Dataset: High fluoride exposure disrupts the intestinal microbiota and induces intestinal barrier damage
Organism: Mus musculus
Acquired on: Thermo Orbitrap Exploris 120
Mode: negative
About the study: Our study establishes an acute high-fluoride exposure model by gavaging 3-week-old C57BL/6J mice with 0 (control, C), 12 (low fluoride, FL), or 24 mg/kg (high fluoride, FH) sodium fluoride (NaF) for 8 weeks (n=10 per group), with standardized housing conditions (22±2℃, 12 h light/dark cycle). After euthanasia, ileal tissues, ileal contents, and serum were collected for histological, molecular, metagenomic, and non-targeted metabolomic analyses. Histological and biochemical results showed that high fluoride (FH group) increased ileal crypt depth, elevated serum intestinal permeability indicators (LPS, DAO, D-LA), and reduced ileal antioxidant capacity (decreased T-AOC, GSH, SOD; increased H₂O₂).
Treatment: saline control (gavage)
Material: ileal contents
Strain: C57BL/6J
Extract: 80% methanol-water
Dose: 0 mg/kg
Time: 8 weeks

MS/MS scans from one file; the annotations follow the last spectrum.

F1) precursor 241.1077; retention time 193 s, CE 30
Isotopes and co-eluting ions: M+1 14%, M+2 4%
59.0137; 100 (C2H3O2-)
79.9572; 3
80.9652; 4
119.0500; 24 (C8H7O-)
121.0657; 3
145.0649; 3
151.0766; 8 (C9H11O2- loss of C3H6O3)
161.0969; 2
162.0189; 4
163.0762; 10 (C10H11O2- loss of C2H6O3)
179.1077; 3
197.1166; 2
241.1075; 50 (C12H17O5- precursor)
F2) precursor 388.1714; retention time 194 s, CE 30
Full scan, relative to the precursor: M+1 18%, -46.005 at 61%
80.9650; 3
116.0351; 6 (C4H6NO3-)
128.0351; 100 (C5H6NO3-)
130.0872; 16 (C6H12NO2-)
137.0239; 2
146.0457; 3
167.0459; 12 (C7H7N2O3-)
211.0730; 3
223.1092; 3
227.1030; 15 (C10H15N2O4-)
239.0668; 5 (C10H11N2O5-)
241.1192; 19 (C11H17N2O4-)
242.1107; 5
259.1294; 19 (C11H19N2O5-)
260.1036; 8 (C13H14N3O3-)
326.1308; 3
344.1490; 3
344.1923; 3
345.1555; 3
352.1490; 5
370.1602; 6 (C16H24N3O7- loss of H2O)
388.1698; 10 (C16H26N3O8- precursor)
F3) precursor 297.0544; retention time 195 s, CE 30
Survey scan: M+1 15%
52.0583; 4
57.9844; 4
80.9650; 73 (HO3S-)
86.0250; 6 (C3H4NO2-)
92.0505; 26 (C6H6N-)
116.0503; 32 (C8H6N-)
124.0067; 4 (C2H6NO3S-)
169.0772; 9 (C11H9N2-)
171.0922; 60 (C11H11N2-)
215.0822; 100 (C12H11N2O2- loss of H2O3S)
252.9344; 4
261.1224; 7
297.0540; 10 (C12H13N2O5S- precursor)
F4) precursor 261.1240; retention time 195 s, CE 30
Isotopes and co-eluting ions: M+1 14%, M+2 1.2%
80.9651; 2
91.0552; 7 (C7H7-)
113.0717; 52 (C5H9N2O-)
126.0434; 3
147.0448; 19 (C9H7O2-)
164.0713; 5 (C9H10NO2- loss of C5H7NO)
175.0869; 1
179.0347; 3
200.0713; 1
217.0981; 1
217.1342; 7 (C13H17N2O- loss of CO2)
261.1236; 100 (C14H17N2O3- precursor)
F5) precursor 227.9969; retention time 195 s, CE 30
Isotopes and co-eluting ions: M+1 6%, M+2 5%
79.9573; 6
80.9651; 8 (HO3S-)
105.0803; 2
124.9450; 2
137.8986; 4
148.0402; 100 (C8H6NO2- loss of SO3)
183.1138; 8
184.1164; 4
227.9966; 88 (C8H6NO5S- precursor)
F6) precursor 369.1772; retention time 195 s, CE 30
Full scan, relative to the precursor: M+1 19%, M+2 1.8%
80.9653; 2
96.0090; 100 (C4H2NO2-)
112.9369; 3
114.0558; 46 (C5H8NO2-)
139.0882; 2
152.0713; 18 (C8H10NO2-)
157.0979; 86 (C7H13N2O2-)
195.0770; 2
211.0728; 4 (C9H11N2O4-)
254.1141; 67 (C11H16N3O4-)
369.1769; 8 (C16H25N4O6- precursor)
F7) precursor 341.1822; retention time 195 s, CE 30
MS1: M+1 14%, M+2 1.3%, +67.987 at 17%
73.0406; 3 (C2H5N2O-)
80.9652; 2
110.0610; 2
113.0354; 8 (C4H5N2O2-)
113.0717; 2
114.0558; 3 (C5H8NO2-)
130.0871; 16 (C6H12NO2-)
143.1187; 2
153.0668; 2
179.0346; 4 (C9H7O4-)
183.1498; 7 (C10H19N2O-)
184.1102; 2
200.1398; 3 (C9H18N3O2-)
210.0864; 4
227.1396; 69 (C11H19N2O3-)
240.1712; 11 (C12H22N3O2-)
267.0983; 2
297.1923; 6 (C14H25N4O3- loss of CO2)
341.1820; 100 (C15H25N4O5- precursor)
F8) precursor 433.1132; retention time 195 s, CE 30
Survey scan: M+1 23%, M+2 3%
206.0219; 3
269.0806; 4
285.0763; 36 (C16H13O5-)
297.0758; 4
313.0710; 100 (C17H13O6-)
315.0869; 17 (C17H15O6-)
325.0722; 2
342.1536; 3
343.0811; 55 (C18H15O7- loss of C3H6O3)
355.0811; 5 (C19H15O7- loss of C2H6O3)
369.1776; 2
385.0923; 2
433.1119; 3 (C21H21O10- precursor)
F9) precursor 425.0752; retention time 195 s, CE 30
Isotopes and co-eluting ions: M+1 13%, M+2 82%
79.9575; 5
80.9651; 4 (HO3S-)
96.9600; 33 (HO4S-)
241.0014; 27 (C6H9O8S-)
263.1383; 3
425.0749; 100 (C15H21O12S- precursor)
F10) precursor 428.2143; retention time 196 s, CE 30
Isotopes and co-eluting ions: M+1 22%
103.0513; 2 (C3H7N2O2-)
113.0350; 2 (C4H5N2O2-)
114.0559; 4 (C5H8NO2-)
124.0076; 1
130.0620; 4 (C4H8N3O2-)
130.0874; 7 (C6H12NO2-)
143.0463; 4 (C5H7N2O3-)
160.0731; 3 (C5H10N3O3-)
218.0776; 1 (C7H12N3O5-)
227.1135; 2
227.1398; 21 (C11H19N2O3-)
240.1706; 2 (C12H22N3O2-)
257.1300; 1 (C15H17N2O2-)
258.1324; 4 (C10H18N4O4-•)
284.1613; 4 (C13H22N3O4-)
297.1199; 3 (C12H17N4O5-)
297.1920; 3
354.2133; 5 (C16H28N5O4- loss of C2H2O3)
383.2230; 2
398.2043; 8 (C17H28N5O6- loss of CH2O)
410.2043; 4 (C18H28N5O6- loss of H2O)
428.2142; 100 (C18H30N5O7- precursor)
F11) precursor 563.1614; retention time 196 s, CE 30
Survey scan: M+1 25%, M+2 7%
71.0137; 4 (C3H3O2-)
73.0294; 2
89.0241; 3
99.0086; 8 (C4H3O3-)
99.0448; 4
101.0242; 15 (C4H5O3-)
113.0242; 6 (C5H5O3-)
125.0242; 31 (C6H5O3-)
143.0348; 3
161.0452; 17 (C6H9O5-)
191.0565; 6 (C7H11O6-)
203.0561; 6 (C8H11O6-)
275.0783; 2
287.0775; 3
293.0880; 5 (C11H17O9-)
329.0870; 2
401.1088; 2
419.1184; 100 (C17H23O12-)
420.1227; 3
461.1297; 21 (C19H25O13-)
501.1628; 3
F12) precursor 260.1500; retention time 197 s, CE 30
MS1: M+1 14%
74.0246; 64 (C2H4NO2-)
79.9573; 2
80.9650; 3
91.0552; 2
113.0719; 9
128.0349; 3 (C5H6NO3-)
129.0384; 2
130.0873; 2
131.0903; 2
147.0449; 3 (C9H7O2-)
156.1030; 1
179.0345; 2
180.0381; 6
181.0502; 3
182.1198; 2
200.1280; 2
214.1450; 2
242.1210; 2
260.1498; 100 (C12H22NO5- precursor)
F13) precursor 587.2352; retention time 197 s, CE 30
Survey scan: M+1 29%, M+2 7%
127.0511; 8 (C5H7N2O2-)
128.0350; 100 (C5H6NO3-)
164.0713; 32 (C9H10NO2-)
257.0927; 15 (C14H13N2O3-)
275.1031; 48 (C14H15N2O4-)
293.1136; 44 (C14H17N2O5-)
F14) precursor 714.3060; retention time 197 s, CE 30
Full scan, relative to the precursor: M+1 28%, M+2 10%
169.0734; 2
187.0830; 5 (C6H11N4O3-)
227.1406; 3
341.1828; 2
410.2032; 2
420.1873; 2
428.2145; 14
464.2168; 2
478.1927; 31
490.1054; 3
490.1933; 46
508.2036; 100
508.3018; 3
509.2033; 4
526.2157; 5 (C28H30F2N3O5-)
666.2835; 4
678.2854; 3
679.2623; 3
696.2943; 29 (C34H40F2N7O7- loss of H2O)
697.2877; 4
714.3053; 12 (C34H42F2N7O8- precursor)
F15) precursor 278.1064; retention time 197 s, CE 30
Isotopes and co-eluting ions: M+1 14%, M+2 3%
80.9651; 1 (HO3S-)
124.0071; 4 (C2H6NO3S-)
188.0926; 1 (C8H14NO4- loss of C3H6OS)
220.0645; 1 (C8H14NO4S- loss of C3H6O)
278.1057; 100 (C11H20NO5S- precursor)
F16) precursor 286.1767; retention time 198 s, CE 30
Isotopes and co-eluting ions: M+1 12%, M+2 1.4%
73.0406; 3
116.0714; 82 (C5H10NO2-)
143.1186; 4 (C7H15N2O-)
169.0979; 24 (C8H13N2O2-)
185.1655; 16 (C10H21N2O-)
229.1547; 2
242.1869; 41 (C12H24N3O2- loss of CO2)
286.1765; 100 (C13H24N3O4- precursor)
F17) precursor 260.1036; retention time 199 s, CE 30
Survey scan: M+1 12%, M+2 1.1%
73.0406; 31 (C2H5N2O-)
74.0247; 25 (C2H4NO2-)
87.0562; 26 (C3H7N2O-)
113.0357; 4
116.0502; 8 (C8H6N-)
128.0354; 3
131.0460; 100 (C4H7N2O3-)
180.0382; 3
181.0506; 5
181.1233; 2
199.1341; 2
203.0823; 29 (C11H11N2O2- loss of C2H3NO)
216.1139; 25 (C12H14N3O- loss of CO2)
225.1127; 12
243.1233; 10
260.1038; 78 (C13H14N3O3- precursor)
F18) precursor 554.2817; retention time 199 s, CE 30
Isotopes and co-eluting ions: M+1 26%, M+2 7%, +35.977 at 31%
114.0557; 4
115.0510; 5 (C4H7N2O2-)
155.0459; 7 (C6H7N2O3-)
211.1082; 21 (C10H15N2O3-)
254.1141; 5 (C11H16N3O4-)
323.2085; 2
342.2135; 7
367.1977; 3
380.2287; 5
422.2397; 25 (C20H32N5O5-)
466.2292; 100 (C21H32N5O7- loss of C4H8O2)
467.2319; 3
492.2463; 4
510.2557; 58 (C23H36N5O8- loss of C2H4O)
511.2570; 2
554.2842; 16 (C25H40N5O9- precursor)
F19) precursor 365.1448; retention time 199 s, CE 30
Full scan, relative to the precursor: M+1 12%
57.0345; 24 (C3H5O-)
59.0137; 16 (C2H3O2-)
71.0137; 2 (C3H3O2-)
73.0294; 12 (C3H5O2-)
73.0339; 2
75.0086; 5 (C2H3O3-)
80.9648; 8
85.0294; 4 (C4H5O2-)
99.0449; 20 (C5H7O2-)
101.0243; 8 (C4H5O3-)
113.0242; 15 (C5H5O3-)
115.0756; 2 (C6H11O2-)
125.0243; 4 (C6H5O3-)
129.0190; 2 (C5H5O4-)
161.0448; 2 (C6H9O5-)
175.0245; 8 (C6H7O6-)
189.1131; 24 (C9H17O4-)
221.1027; 20 (C9H17O6-)
291.1083; 14 (C12H19O8- loss of C3H6O2)
303.1425; 13
321.1475; 4
365.1432; 100 (C15H25O10- precursor)
F20) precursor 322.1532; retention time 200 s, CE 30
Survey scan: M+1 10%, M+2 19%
61.9884; 10
79.9574; 6
80.9651; 12
89.0247; 4 (C3H5O3-)
114.9639; 3
116.0711; 17 (C5H10NO2-)
124.0061; 3
130.0875; 4 (C6H12NO2-)
169.0981; 4
193.9910; 7
222.1244; 4 (C11H16N3O2-)
242.1878; 6 (C12H24N3O2- loss of CHClO2)
278.1067; 4
286.1444; 2
286.1766; 100 (C13H24N3O4- loss of HCl)
286.2171; 5
F21) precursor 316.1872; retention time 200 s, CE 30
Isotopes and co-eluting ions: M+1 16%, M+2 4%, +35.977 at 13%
74.0244; 5 (C2H4NO2-)
80.9652; 8
116.0716; 8 (C5H10NO2-)
130.0619; 5 (C4H8N3O2-)
130.0871; 81 (C6H12NO2-)
144.0459; 7 (C9H6NO-)
155.0464; 7 (C6H7N2O3-)
185.0934; 9 (C8H13N2O3-)
185.1665; 5 (C10H21N2O-)
187.1091; 5 (C8H15N2O3-)
188.0668; 5 (C6H10N3O4-)
200.1400; 13 (C9H18N3O2-)
203.0828; 11 (C11H11N2O2-)
237.0752; 14
242.1508; 8 (C11H20N3O3- loss of C3H6O2)
242.1869; 43 (C12H24N3O2- loss of C2H2O3)
260.1032; 13
273.0885; 6
286.1399; 45 (C12H20N3O5- loss of C2H6)
286.1777; 36
298.1787; 5
316.1877; 100 (C14H26N3O5- precursor)
F22) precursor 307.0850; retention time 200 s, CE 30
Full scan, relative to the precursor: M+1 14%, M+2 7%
79.9572; 1
80.9650; 2 (HO3S-)
96.9599; 39 (HO4S-)
227.1281; 14 (C12H19O4- loss of SO3)
262.9822; 1
307.0850; 100 (C12H19O7S- precursor)
F23) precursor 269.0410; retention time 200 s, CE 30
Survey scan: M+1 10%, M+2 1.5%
61.9882; 100
162.0556; 4 (C9H8NO2-)
206.0455; 14
F24) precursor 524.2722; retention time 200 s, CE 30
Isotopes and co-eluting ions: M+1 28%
152.0716; 2
152.9949; 6
171.0769; 3
195.1128; 4 (C10H15N2O2-)
268.1292; 8 (C12H18N3O4-)
379.2329; 2
394.2439; 2
436.2530; 6
437.2668; 3
480.2451; 100 (C22H34N5O7- loss of C2H4O)
481.2483; 3
524.2737; 9 (C24H38N5O8- precursor)
F25) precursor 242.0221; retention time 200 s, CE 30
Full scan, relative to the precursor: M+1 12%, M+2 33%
124.0072; 3
162.0198; 5
162.0557; 36 (C9H8NO2- loss of CHClO2)
188.0352; 2
206.0454; 100 (C10H8NO4- loss of HCl)
207.0490; 3

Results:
F1 (241.1077): Composition C12H17O5-; not identified further.
F2 (388.1714): Composition C16H26N3O8-; not identified further.
F3 (297.0544): Formula only (level 4): C12H14N2O5S, [M-H]-.
F4 (261.1240): Composition C14H17N2O3-; not identified further.
F5 (227.9969): Ion C8H6NO5S-, likely [M-H]- of C8H7NO5S; structure open.
Possible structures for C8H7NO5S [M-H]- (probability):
(2-oxo-1,3-dihydroindol-5-yl) hydrogen sulfate, O=C1Cc2cc(OS(=O)(=O)O)ccc2N1: 0.24
(5-hydroxy-1H-indol-6-yl) hydrogen sulfate, O=S(=O)(O)Oc1cc2[nH]ccc2cc1O: 0.06
5,6-dihydroxyindole-1-sulfonic acid, O=S(=O)(O)n1ccc2cc(O)c(O)cc21: 0.05
none of these: 0.65
F6 (369.1772): Composition C16H25N4O6-; not identified further.
F7 (341.1822): Ion C15H25N4O5-, likely [M-H]- of C15H26N4O5; structure open.
F8 (433.1132): Ion C21H21O10-, likely [M-H]- of C21H22O10; structure open.
F9 (425.0752): Ion C15H21O12S-, likely [M-H]- of C15H22O12S; structure open.
Possible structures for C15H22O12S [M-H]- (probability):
COc1cc(OC2OC(COS(=O)(=O)O)C(O)C(O)C2O)cc(OC)c1OC: 0.31
none of these: 0.69
F10 (428.2143): Ion C18H30N5O7-, likely [M-H]- of C18H31N5O7; structure open.
F11 (563.1614): Ion C23H31O16-, likely [M-H]- of C23H32O16; structure open.
Possible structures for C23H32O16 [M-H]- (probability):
Cc1occc(=O)c1OC1OC(COC(=O)CC(C)(O)CC(=O)O)C(O)C(O)C1OC1OCC(O)(CO)C1O: 0.44
none of these: 0.56
F12 (260.1500): Ion C12H22NO5-, likely [M-H]- of C12H23NO5; structure open.
F13 (587.2352): Composition C28H35N4O10-; not identified further. Likely class: Carboxylic acids and derivatives.
F14 (714.3060): Formula C34H43F2N7O8 ([M-H]-), rings plus double bonds: 16. No structure assigned.
F15 (278.1064): Ion C11H20NO5S-, likely [M-H]- of C11H21NO5S; structure open. Likely class: Fatty Acyls.
F16 (286.1767): Composition C13H24N3O4-; not identified further. Likely class: Polypeptides.
F17 (260.1036): Composition C13H14N3O3-; not identified further.
F18 (554.2817): Ion C25H40N5O9-, likely [M-H]- of C25H41N5O9; structure open. Likely class: Polypeptides.
Possible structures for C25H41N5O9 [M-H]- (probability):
CC(=O)NC(C(=O)NC(C(=O)NC(C(=O)N1CCCC1C(=O)N1CCCC1C(=O)O)C(C)C)C(C)O)C(C)O (in silico): 0.20
none of these: 0.80
F19 (365.1448): Composition C15H25O10-; not identified further. Likely class: Saccharolipids.
F20 (322.1532): Ion C13H25ClN3O4-, likely [M+Cl]- of C13H25N3O4; structure open.
Possible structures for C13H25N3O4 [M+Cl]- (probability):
Ile-Gly-Val, CCC(C)C(N)C(=O)NCC(=O)NC(C(=O)O)C(C)C: 0.11
Leu-Gly-Val, CC(C)CC(N)C(=O)NCC(=O)NC(C(=O)O)C(C)C: 0.10
none of these: 0.79
F21 (316.1872): Composition C14H26N3O5-; not identified further. Likely class: Carboxylic acids and derivatives.
F22 (307.0850): Ion C12H19O7S-, likely [M-H]- of C12H20O7S; structure open.
F23 (269.0410): Composition C10H9N2O7-; not identified further.
F24 (524.2722): Ion C24H38N5O8-, likely [M-H]- of C24H39N5O8; structure open.
F25 (242.0221): Composition C10H9ClNO4-; not identified further.
